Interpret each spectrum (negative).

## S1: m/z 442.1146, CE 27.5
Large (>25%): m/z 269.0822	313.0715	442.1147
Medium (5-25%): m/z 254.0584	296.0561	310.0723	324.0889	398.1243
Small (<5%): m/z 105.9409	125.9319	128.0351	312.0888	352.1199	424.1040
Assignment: Ion formula probably C22H20NO9-. Confidence 0.66.
Assigned peaks: 442.1147: C22H20NO9- precursor; 424.1040: C22H18NO8-; 398.1243: C21H20NO7-; 352.1199: C20H18NO5-; 324.0889: C18H14NO5-; 313.0715: C17H13O6-; 312.0888: C17H14NO5-; 310.0723: C17H12NO5-; 296.0561: C16H10NO5-; 269.0822: C16H13O4-; 254.0584: C15H10O4-•; 128.0351: C5H6NO3-

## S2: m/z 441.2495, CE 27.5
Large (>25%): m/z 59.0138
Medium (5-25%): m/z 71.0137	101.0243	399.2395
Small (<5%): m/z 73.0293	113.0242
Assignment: C23H37O8-; most likely C23H38O8 as [M-H]-. No structure assigned. Confidence 0.93.
Assigned peaks: 399.2395: C21H35O7-; 101.0243: C4H5O3-; 73.0293: C3H5O2-; 71.0137: C3H3O2-; 59.0138: C2H3O2-

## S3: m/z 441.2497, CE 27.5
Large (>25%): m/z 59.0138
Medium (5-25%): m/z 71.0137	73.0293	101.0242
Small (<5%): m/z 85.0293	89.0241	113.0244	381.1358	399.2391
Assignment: C23H37O8-; most likely C23H38O8 as [M-H]-. No structure assigned. Confidence 0.93.
Assigned peaks: 399.2391: C21H35O7-; 113.0244: C5H5O3-; 101.0242: C4H5O3-; 85.0293: C4H5O2-; 73.0293: C3H5O2-; 71.0137: C3H3O2-; 59.0138: C2H3O2-

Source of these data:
Study organism: Selaginella moellendorffii
Acquired on: Q Exactive
Dataset: Reference metabolome of Selaginella moellendorffii, several tissues, redundant spectra removed
